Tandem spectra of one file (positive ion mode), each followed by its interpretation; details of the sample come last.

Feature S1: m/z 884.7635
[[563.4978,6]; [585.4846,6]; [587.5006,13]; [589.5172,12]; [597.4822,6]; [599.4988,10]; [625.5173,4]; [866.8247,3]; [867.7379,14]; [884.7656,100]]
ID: [M+NH4]+ of TG 53:5, C56H98O6 (rule-based lipid annotation). Sum composition; the individual chains are not resolved. tR 610 s.
Fragment ions: 884.7656 precursor; 867.7379 C56H99O6+; 625.5173 C41H69O4+; 599.4988 C39H67O4+; 589.5172 C38H69O4+; 587.5006 C38H67O4+; 585.4846 C38H65O4+

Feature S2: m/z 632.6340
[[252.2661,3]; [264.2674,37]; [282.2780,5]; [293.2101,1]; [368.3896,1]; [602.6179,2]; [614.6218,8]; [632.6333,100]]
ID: Ion formula C42H82NO2+; adduct and structure open. Likely class: Sphingolipids. (p = 1.00). tR 538 s.
Fragment ions: 632.6333 precursor; 614.6218 C42H80NO+; 282.2780 C18H36NO+; 264.2674 C18H34N+

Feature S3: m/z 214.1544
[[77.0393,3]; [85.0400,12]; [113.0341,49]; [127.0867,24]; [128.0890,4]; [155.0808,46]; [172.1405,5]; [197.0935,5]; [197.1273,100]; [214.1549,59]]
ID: Best ion formula, uncertain: C10H20N3O2+. (p = 0.74). tR 1120 s.
Fragment ions: 214.1549 precursor; 197.1273 C10H17N2O2+; 155.0808 C7H11N2O2+; 127.0867 C6H11N2O+; 113.0341 C4H5N2O2+; 85.0400 C3H5N2O+

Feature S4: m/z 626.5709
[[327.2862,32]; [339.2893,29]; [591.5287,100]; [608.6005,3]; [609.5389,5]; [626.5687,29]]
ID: Fragments are those of a diacylglycerol. Mass fits DG 17:0_18:1, C38H72O5, as [M+NH4]+. tR 489 s.
Fragment ions: 626.5687 precursor; 339.2893 C21H39O3+

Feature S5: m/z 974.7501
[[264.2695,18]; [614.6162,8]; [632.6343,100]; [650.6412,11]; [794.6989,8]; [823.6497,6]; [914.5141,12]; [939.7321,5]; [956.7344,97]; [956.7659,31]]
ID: Likely formula C54H103NO13 ([M+H]+, ion C54H104NO13+). (p = 0.97). tR 488 s.
Fragment ions: 956.7344 C54H102NO12+; 823.6497 C45H91O12+; 794.6989 C52H92NO4+; 650.6412 C42H84NO3+; 632.6343 C42H82NO2+

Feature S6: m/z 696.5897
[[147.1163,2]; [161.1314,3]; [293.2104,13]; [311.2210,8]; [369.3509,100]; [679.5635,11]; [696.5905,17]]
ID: Likely formula C45H74O4 ([M+NH4]+, ion C45H78NO4+). (p = 0.99). tR 525 s.
Fragment ions: 696.5905 precursor; 679.5635 C45H75O4+; 369.3509 C27H45+; 311.2210 C18H31O4+; 293.2104 C18H29O3+

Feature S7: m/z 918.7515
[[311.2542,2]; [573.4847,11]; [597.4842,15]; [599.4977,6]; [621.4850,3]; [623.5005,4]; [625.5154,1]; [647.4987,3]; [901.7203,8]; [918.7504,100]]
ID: [M+NH4]+ of TG 56:9, C59H96O6 (rule-based lipid annotation). Only the total of carbons and double bonds is known. tR 593 s.
Fragment ions: 918.7504 precursor; 647.4987 C43H67O4+; 625.5154 C41H69O4+; 623.5005 C41H67O4+; 621.4850 C41H65O4+; 597.4842 C39H65O4+; 573.4847 C37H65O4+

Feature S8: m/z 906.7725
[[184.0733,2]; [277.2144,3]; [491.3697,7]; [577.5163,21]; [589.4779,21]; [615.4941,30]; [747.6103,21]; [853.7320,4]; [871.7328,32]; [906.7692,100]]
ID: Best ion formula, uncertain: C55H104NO8+. tR 526 s.
Fragment ions: 906.7692 precursor; 871.7328 C55H99O7+; 747.6103 C46H83O7+; 589.4779 C37H65O5+; 577.5163 C37H69O4+; 491.3697 C30H51O5+; 277.2144 C18H29O2+

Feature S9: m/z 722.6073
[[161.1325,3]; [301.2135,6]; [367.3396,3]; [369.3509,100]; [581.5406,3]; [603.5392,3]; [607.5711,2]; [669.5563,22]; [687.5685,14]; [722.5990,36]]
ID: Lipid CE 20:4;O2 (C47H76O4, [M+NH4]+); chains and positions are not fixed. (p = 0.91). tR 480 s.
Fragment ions: 722.5990 precursor; 687.5685 C47H75O3+; 669.5563 C47H73O2+; 369.3509 C27H45+

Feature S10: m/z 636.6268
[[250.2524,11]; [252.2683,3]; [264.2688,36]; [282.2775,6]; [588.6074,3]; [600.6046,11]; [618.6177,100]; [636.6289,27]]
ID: Fragments are those of a ceramide. Mass fits Cer 41:1;O2, C41H81NO3, as [M+H]+. Sum composition; the individual chains are not resolved. tR 522 s.
Fragment ions: 636.6289 precursor; 618.6177 C41H80NO2+; 600.6046 C41H78NO+; 282.2775 C18H36NO+; 264.2688 C18H34N+; 250.2524 C17H32N+

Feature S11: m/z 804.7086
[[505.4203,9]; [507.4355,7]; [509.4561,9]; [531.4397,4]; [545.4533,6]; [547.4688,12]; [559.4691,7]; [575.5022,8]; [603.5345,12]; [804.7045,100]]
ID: triacylglycerol; TG 47:3; C50H90O6; [M+NH4]+. Only the total of carbons and double bonds is known. tR 589 s.
Fragment ions: 804.7045 precursor; 603.5345 C39H71O4+; 575.5022 C37H67O4+; 559.4691 C36H63O4+; 547.4688 C35H63O4+; 545.4533 C35H61O4+; 531.4397 C34H59O4+; 509.4561 C32H61O4+

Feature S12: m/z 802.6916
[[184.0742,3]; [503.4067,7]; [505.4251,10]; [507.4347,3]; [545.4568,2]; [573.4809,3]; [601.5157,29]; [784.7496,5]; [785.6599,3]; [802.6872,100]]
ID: [M+NH4]+ of TG 47:4, C50H88O6 (rule-based lipid annotation). Only the total of carbons and double bonds is known. tR 576 s.
Fragment ions: 802.6872 precursor; 785.6599 C50H89O6+; 601.5157 C39H69O4+; 545.4568 C35H61O4+; 505.4251 C32H57O4+; 503.4067 C32H55O4+

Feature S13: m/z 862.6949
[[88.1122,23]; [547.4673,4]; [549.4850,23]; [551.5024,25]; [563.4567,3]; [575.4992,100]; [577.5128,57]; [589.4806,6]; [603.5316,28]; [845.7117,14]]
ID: Ion formula C55H92NO6+; adduct and structure open. (p = 0.98). tR 592 s.
Fragment ions: 603.5316 C39H71O4+; 589.4806 C37H65O5+; 575.4992 C37H67O4+; 551.5024 C35H67O4+; 549.4850 C35H65O4+

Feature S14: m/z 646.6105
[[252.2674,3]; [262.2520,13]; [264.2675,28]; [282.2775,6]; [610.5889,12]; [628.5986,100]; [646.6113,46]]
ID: Ion formula C42H80NO3+; adduct and structure open. Likely class: Sphingolipids. (p = 0.99). tR 489 s.
Fragment ions: 646.6113 precursor; 628.5986 C42H78NO2+; 610.5889 C42H76NO+; 282.2775 C18H36NO+; 264.2675 C18H34N+; 262.2520 C18H32N+

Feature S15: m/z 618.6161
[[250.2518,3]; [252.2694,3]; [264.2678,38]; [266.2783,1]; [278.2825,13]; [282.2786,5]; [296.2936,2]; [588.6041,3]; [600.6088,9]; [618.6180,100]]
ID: Fragments are those of a ceramide. Mass fits Cer 41:1;O2, C41H81NO3, as [M+H-H2O]+. Only the total of carbons and double bonds is known. tR 517 s.
Fragment ions: 618.6180 precursor; 600.6088 C41H78NO+; 588.6041 C40H78NO+; 296.2936 C19H38NO+; 282.2786 C18H36NO+; 278.2825 C19H36N+; 264.2678 C18H34N+; 250.2518 C17H32N+

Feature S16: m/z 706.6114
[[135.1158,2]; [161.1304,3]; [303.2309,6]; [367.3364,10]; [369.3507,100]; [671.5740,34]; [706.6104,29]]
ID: Lipid CE 20:4;O (C47H76O3, [M+NH4]+); chains and positions are not fixed. (p = 0.99). tR 557 s.
Fragment ions: 706.6104 precursor; 671.5740 C47H75O2+; 369.3507 C27H45+; 367.3364 C27H43+; 303.2309 C20H31O2+

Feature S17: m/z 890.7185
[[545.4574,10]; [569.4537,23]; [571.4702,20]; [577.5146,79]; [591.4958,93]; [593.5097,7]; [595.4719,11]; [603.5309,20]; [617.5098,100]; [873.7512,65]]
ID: Best ion formula, uncertain: C57H96NO6+. tR 575 s.
Fragment ions: 617.5098 C39H69O5+; 603.5309 C39H71O4+; 595.4719 C39H63O4+; 593.5097 C37H69O5+; 591.4958 C37H67O5+; 577.5146 C37H69O4+; 571.4702 C37H63O4+; 569.4537 C37H61O4+

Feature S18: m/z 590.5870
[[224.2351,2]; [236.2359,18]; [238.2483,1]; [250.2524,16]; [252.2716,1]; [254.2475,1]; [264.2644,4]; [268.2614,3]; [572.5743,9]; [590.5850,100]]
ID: Ion formula C39H76NO2+; adduct and structure open. (p = 0.99). tR 494 s.
Fragment ions: 590.5850 precursor; 572.5743 C39H74NO+; 268.2614 C17H34NO+; 254.2475 C16H32NO+; 250.2524 C17H32N+; 236.2359 C16H30N+

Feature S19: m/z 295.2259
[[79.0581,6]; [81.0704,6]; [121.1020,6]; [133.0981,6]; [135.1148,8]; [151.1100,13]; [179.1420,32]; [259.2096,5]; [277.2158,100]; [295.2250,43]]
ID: Likely formula C18H30O3 ([M+H]+, ion C18H31O3+). (p = 0.92). tR 571 s.
Fragment ions: 295.2250 precursor; 277.2158 C18H29O2+; 179.1420 C12H19O+; 81.0704 C6H9+

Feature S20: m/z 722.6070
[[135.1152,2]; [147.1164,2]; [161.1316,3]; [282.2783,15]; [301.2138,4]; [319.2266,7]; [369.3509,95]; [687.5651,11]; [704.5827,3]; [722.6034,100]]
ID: Lipid CE 20:4;O2 (C47H76O4, [M+NH4]+); chains and positions are not fixed. (p = 0.92). tR 513 s.
Fragment ions: 722.6034 precursor; 369.3509 C27H45+; 319.2266 C20H31O3+; 282.2783 C18H36NO+

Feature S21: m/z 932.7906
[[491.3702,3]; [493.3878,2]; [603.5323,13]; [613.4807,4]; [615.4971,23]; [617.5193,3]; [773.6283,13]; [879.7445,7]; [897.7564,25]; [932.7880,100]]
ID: Tentative: TG 54:4;O2 (C57H102O8, [M+NH4]+). Sum composition; the individual chains are not resolved. tR 532 s.
Fragment ions: 932.7880 precursor; 897.7564 C57H101O7+; 879.7445 C57H99O6+; 603.5323 C39H71O4+; 493.3878 C30H53O5+; 491.3702 C30H51O5+

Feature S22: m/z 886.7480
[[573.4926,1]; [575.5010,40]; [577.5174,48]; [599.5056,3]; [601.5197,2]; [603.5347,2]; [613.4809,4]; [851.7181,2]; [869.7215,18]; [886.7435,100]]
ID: Best ion formula, uncertain: C55H100NO7+. tR 588 s.
Fragment ions: 886.7435 precursor; 869.7215 C55H97O7+; 613.4809 C39H65O5+; 603.5347 C39H71O4+; 601.5197 C39H69O4+; 577.5174 C37H69O4+; 575.5010 C37H67O4+

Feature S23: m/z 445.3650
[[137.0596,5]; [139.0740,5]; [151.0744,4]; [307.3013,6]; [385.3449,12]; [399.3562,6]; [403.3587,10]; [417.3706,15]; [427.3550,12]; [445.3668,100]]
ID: Ion formula C29H49O3+; adduct and structure open. (p = 0.97). tR 684 s.
Fragment ions: 445.3668 precursor; 427.3550 C29H47O2+; 417.3706 C28H49O2+; 385.3449 C27H45O+; 151.0744 C9H11O2+; 137.0596 C8H9O2+
Possible structures for C29H48O3 [M+H]+ (probability): 10% CC(=O)Oc1cc(C)c2c(c1)CCC(C)(CCCC(C)CCCC(C)CCCC(C)C)O2; 4% CC(=CCC1=C(C)C(=O)C2(C)OC2(C)C1=O)CCCC(C)CCCC(C)CCCC(C)C; 86% not listed

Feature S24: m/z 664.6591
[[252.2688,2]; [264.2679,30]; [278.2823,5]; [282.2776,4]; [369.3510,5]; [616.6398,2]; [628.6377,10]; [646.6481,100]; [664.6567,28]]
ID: Likely formula C43H85NO3 ([M+H]+, ion C43H86NO3+). (p = 0.98). tR 545 s.
Fragment ions: 664.6567 precursor; 646.6481 C43H84NO2+; 628.6377 C43H82NO+; 282.2776 C18H36NO+; 278.2823 C19H36N+; 264.2679 C18H34N+

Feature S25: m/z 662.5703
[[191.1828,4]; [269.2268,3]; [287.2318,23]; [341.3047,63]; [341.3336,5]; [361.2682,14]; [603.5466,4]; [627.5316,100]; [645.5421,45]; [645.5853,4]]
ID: Best ion formula, uncertain: C41H76NO5+. tR 487 s.
Fragment ions: 645.5421 C41H73O5+; 627.5316 C41H71O4+; 341.3047 C21H41O3+

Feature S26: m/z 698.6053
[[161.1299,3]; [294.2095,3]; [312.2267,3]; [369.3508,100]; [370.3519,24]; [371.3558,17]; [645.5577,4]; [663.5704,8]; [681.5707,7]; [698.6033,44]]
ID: Likely formula C45H76O4 ([M+NH4]+, ion C45H80NO4+). (p = 0.93). tR 527 s.
Fragment ions: 698.6033 precursor; 663.5704 C45H75O3+; 369.3508 C27H45+

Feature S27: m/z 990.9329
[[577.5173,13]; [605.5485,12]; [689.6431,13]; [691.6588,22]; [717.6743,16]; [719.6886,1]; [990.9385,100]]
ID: Best ion formula, uncertain: C63H124NO6+. tR 713 s.
Fragment ions: 990.9385 precursor; 717.6743 C47H89O4+; 691.6588 C45H87O4+; 689.6431 C45H85O4+; 605.5485 C39H73O4+; 577.5173 C37H69O4+

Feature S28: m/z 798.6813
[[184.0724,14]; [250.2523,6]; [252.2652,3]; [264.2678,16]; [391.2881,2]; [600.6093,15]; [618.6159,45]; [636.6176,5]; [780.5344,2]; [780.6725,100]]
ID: Likely formula C47H91NO8 ([M+H]+, ion C47H92NO8+). (p = 0.99). tR 490 s.
Fragment ions: 780.6725 C47H90NO7+; 618.6159 C41H80NO2+; 600.6093 C41H78NO+; 264.2678 C18H34N+; 250.2523 C17H32N+; 184.0724 C9H12O4+•

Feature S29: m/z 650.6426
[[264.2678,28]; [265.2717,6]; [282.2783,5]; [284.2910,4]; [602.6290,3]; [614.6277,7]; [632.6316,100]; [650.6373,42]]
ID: Likely formula C42H83NO3 ([M+H]+, ion C42H84NO3+). (p = 0.98). tR 502 s.
Fragment ions: 650.6373 precursor; 632.6316 C42H82NO2+; 282.2783 C18H36NO+; 264.2678 C18H34N+

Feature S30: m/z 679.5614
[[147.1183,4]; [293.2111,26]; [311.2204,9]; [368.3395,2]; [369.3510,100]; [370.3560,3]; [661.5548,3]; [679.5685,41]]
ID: Ion formula C45H75O4+; adduct and structure open. (p = 0.98). tR 525 s.
Fragment ions: 679.5685 precursor; 369.3510 C27H45+; 311.2204 C18H31O4+; 293.2111 C18H29O3+

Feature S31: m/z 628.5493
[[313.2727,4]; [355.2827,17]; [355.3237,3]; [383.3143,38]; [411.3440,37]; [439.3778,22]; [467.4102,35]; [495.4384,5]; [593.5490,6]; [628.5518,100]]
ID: triacylglycerol; TG 34:0; C37H70O6; [M+NH4]+. Only the total of carbons and double bonds is known. tR 497 s.
Fragment ions: 628.5518 precursor; 495.4384 C31H59O4+; 467.4102 C29H55O4+; 439.3778 C27H51O4+; 411.3440 C25H47O4+; 383.3143 C23H43O4+; 355.2827 C21H39O4+; 313.2727 C19H37O3+

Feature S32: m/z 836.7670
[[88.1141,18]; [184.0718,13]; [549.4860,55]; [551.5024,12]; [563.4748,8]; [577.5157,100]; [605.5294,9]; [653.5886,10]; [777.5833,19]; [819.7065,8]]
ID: Ion formula C52H102NO6+; adduct and structure open. Likely class: Glycerolipids. (p = 1.00). tR 584 s.
Fragment ions: 577.5157 C37H69O4+; 551.5024 C35H67O4+; 549.4860 C35H65O4+; 184.0718 C9H12O4+•

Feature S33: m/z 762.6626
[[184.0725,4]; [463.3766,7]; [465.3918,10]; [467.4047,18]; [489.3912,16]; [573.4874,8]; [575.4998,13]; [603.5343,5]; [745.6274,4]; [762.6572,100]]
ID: Lipid: TG 44:3 (C47H84O6, [M+NH4]+). tR 563 s.
Fragment ions: 762.6572 precursor; 603.5343 C39H71O4+; 575.4998 C37H67O4+; 573.4874 C37H65O4+; 489.3912 C31H53O4+; 465.3918 C29H53O4+; 463.3766 C29H51O4+

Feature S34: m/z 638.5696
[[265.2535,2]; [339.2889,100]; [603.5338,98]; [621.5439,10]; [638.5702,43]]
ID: Likely formula C39H72O5 ([M+NH4]+, ion C39H76NO5+). Likely class: Glycerolipids. (p = 1.00). tR 482 s.
Fragment ions: 638.5702 precursor; 621.5439 C39H73O5+; 603.5338 C39H71O4+; 339.2889 C21H39O3+

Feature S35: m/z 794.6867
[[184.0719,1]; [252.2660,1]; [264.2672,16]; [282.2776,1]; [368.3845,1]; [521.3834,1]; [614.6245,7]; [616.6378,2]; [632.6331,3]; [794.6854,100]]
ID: Likely formula C48H93NO8 ([M+H-H2O]+, ion C48H92NO7+). (p = 0.99). tR 503 s.
Fragment ions: 794.6854 precursor; 632.6331 C42H82NO2+; 616.6378 C42H82NO+; 614.6245 C42H80NO+; 282.2776 C18H36NO+; 264.2672 C18H34N+

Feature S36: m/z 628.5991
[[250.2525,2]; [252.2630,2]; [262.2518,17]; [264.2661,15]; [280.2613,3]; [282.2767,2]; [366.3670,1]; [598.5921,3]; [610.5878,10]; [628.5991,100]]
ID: Lipid: Cer 42:3;O2 (C42H79NO3, [M+H-H2O]+). Only the total of carbons and double bonds is known. tR 484 s.
Fragment ions: 628.5991 precursor; 610.5878 C42H76NO+; 598.5921 C41H76NO+; 280.2613 C18H34NO+; 262.2518 C18H32N+; 250.2525 C17H32N+

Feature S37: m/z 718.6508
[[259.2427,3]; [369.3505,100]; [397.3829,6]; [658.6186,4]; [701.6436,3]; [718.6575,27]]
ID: Level 3: CE 22:4 | C49H80O2 | [M+NH4]+. The chain is known only by its carbons and double bonds. tR 653 s.
Fragment ions: 397.3829 C29H49+; 369.3505 C27H45+

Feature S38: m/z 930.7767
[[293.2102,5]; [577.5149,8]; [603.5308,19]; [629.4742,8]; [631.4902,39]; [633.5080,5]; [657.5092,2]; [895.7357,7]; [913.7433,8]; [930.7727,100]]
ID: Best ion formula, uncertain: C57H104NO8+. tR 544 s.
Fragment ions: 930.7727 precursor; 913.7433 C57H101O8+; 895.7357 C57H99O7+; 657.5092 C41H69O6+; 633.5080 C39H69O6+; 631.4902 C39H67O6+; 629.4742 C39H65O6+; 603.5308 C39H71O4+; 577.5149 C37H69O4+; 293.2102 C18H29O3+

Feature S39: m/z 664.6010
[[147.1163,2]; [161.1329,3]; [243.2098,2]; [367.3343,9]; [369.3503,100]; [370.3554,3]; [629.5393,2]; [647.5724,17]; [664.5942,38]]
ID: CE 18:3, C45H74O2, [M+NH4]+; cholesteryl ester by its class-specific fragments. The chain is known only by its carbons and double bonds. tR 558 s.
Fragment ions: 664.5942 precursor; 647.5724 C45H75O2+; 369.3503 C27H45+; 367.3343 C27H43+

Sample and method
Source: Homo sapiens
Run details: material: plasma
Dataset: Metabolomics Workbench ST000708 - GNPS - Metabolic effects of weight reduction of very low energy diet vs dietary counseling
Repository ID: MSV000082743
